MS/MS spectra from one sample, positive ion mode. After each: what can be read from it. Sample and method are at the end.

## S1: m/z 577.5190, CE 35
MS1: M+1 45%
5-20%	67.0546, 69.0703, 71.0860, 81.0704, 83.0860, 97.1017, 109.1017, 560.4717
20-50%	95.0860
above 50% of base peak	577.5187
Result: Ion formula C37H69O4+; adduct and structure open. Observed at 1.0 min.
Peaks:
67.0546 C5H7+
69.0703 C5H9+
71.0860 C5H11+
81.0704 C6H9+
83.0860 C6H11+
95.0860 C7H11+
97.1017 C7H13+
109.1017 C8H13+
577.5187 C37H69O4+ precursor

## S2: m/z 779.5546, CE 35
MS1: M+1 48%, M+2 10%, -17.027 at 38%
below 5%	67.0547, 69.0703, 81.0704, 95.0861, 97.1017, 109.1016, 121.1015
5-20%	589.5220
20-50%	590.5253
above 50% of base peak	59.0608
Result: Ion formula C40H80N2O10P+; adduct and structure open. Another ion of the same compound would help confirm this. Observed at 1.0 min.
Peaks:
59.0608 C2H7N2+
95.0861 C7H11+
589.5220 C38H69O4+

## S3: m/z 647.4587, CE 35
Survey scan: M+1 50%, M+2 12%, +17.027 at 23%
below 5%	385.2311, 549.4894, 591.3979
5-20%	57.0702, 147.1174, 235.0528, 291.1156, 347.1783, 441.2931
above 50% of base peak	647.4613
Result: Likely formula C42H63O3P ([M+H]+, ion C42H64O3P+). Class: Benzene and substituted derivatives. Observed at 1.0 min.
Peaks:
57.0702 C4H9+
147.1174 C11H15+
235.0528 C12H12O3P+
291.1156 C16H20O3P+
347.1783 C20H28O3P+
591.3979 C38H56O3P+ (loss of C4H8)
647.4613 C42H64O3P+ precursor
Ranked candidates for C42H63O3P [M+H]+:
Irgafos 168, CC(C)(C)c1ccc(OP(Oc2ccc(C(C)(C)C)cc2C(C)(C)C)Oc2ccc(C(C)(C)C)cc2C(C)(C)C)c(C(C)(C)C)c1 (0.30)
tris(3,5-ditert-butylphenyl) phosphite, CC(C)(C)c1cc(OP(Oc2cc(C(C)(C)C)cc(C(C)(C)C)c2)Oc2cc(C(C)(C)C)cc(C(C)(C)C)c2)cc(C(C)(C)C)c1 (0.07)
something else (0.63)

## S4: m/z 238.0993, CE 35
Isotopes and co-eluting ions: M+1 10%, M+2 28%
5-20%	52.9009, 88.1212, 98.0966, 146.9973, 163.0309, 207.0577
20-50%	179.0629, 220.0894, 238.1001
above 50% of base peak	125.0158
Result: Ion formula C13H17ClNO+; adduct and structure open. Class: Benzene and substituted derivatives. Observed at 1.2 min.
Peaks:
98.0966 C6H12N+
125.0158 C7H6Cl+
163.0309 C10H8Cl+ (loss of C3H9NO)
179.0629 C11H12Cl+ (loss of C2H5NO)
207.0577 C12H12ClO+ (loss of CH5N)
220.0894 C13H15ClN+ (loss of H2O)
238.1001 C13H17ClNO+ precursor

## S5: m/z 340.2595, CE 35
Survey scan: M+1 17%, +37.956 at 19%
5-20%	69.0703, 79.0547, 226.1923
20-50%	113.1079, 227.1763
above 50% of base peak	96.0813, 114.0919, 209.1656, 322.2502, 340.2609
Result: Ion formula C18H34N3O3+; adduct and structure open. Class: Lactams. Observed at 1.4 min.
Peaks:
69.0703 C5H9+
79.0547 C6H7+
96.0813 C6H10N+
113.1079 C6H13N2+
114.0919 C6H12NO+
209.1656 C12H21N2O+
226.1923 C12H24N3O+
227.1763 C12H23N2O2+
322.2502 C18H32N3O2+ (loss of H2O)
340.2609 C18H34N3O3+ precursor

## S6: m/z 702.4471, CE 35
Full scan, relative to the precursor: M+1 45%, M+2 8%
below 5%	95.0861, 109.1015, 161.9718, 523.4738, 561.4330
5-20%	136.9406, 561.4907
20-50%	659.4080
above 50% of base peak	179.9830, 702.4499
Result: [M+K]+ of PE 30:0, C35H70NO8P. Another ion of the same compound would help confirm this. Observed at 1.4 min.
Peaks:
161.9718 C2H6KNO3P+
179.9830 C2H8KNO4P+
523.4738 C33H63O4+
659.4080 C33H65KO8P+ (loss of C2H5N)
702.4499 C35H70KNO8P+ precursor

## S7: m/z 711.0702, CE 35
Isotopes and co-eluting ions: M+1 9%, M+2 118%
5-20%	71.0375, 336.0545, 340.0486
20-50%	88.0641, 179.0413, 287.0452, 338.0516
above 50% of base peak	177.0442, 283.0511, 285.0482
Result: No annotation. Observed at 1.9 min.

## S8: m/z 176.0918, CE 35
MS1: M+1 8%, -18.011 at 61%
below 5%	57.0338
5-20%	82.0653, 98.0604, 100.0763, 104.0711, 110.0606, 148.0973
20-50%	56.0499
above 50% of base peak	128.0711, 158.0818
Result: Likely formula C7H13NO4 ([M+H]+, ion C7H14NO4+). Observed at 1.9 min.
Peaks:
56.0499 C3H6N+
57.0338 C3H5O+
82.0653 C5H8N+ (loss of C2H6O4)
98.0604 C5H8NO+ (loss of C2H6O3)
100.0763 C5H10NO+ (loss of C2H4O3)
104.0711 C4H10NO2+ (loss of C3H4O2)
110.0606 C6H8NO+ (loss of CH6O3)
128.0711 C6H10NO2+ (loss of CH4O2)
148.0973 C6H14NO3+ (loss of CO)
158.0818 C7H12NO3+ (loss of H2O)

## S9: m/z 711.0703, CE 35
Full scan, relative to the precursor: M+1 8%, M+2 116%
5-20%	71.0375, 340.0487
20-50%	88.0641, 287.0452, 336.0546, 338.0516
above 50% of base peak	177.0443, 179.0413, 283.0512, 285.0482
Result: Unassigned. Observed at 2.1 min.

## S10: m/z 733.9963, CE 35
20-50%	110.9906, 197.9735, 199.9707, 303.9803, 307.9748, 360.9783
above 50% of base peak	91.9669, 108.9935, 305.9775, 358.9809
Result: Unassigned. Observed at 2.1 min.

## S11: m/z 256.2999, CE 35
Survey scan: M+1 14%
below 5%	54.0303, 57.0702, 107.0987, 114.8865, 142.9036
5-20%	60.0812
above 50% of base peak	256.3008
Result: Ion formula C17H38N+; adduct and structure open. Observed at 2.7 min.
Peaks:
57.0702 C4H9+
60.0812 C3H10N+
256.3008 C17H38N+ precursor

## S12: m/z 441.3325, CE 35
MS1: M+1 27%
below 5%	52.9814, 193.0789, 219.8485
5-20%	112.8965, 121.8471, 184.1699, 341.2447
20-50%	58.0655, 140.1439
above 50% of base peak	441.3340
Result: Likely formula C24H44N2O5 ([M+H]+, ion C24H45N2O5+). Observed at 2.7 min.
Peaks:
58.0655 C3H8N+
140.1439 C9H18N+
184.1699 C11H22NO+
341.2447 C18H33N2O4+
441.3340 C24H45N2O5+ precursor

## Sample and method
Species: Vibrio cholerae
MS platform: Thermo Fusion Orbitrap
Study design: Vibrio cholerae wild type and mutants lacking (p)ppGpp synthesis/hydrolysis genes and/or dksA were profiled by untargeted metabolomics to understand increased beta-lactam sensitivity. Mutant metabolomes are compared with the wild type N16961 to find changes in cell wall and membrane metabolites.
Method: hilic pos
Material: bacterial cells
Strain: N16961 background
Sample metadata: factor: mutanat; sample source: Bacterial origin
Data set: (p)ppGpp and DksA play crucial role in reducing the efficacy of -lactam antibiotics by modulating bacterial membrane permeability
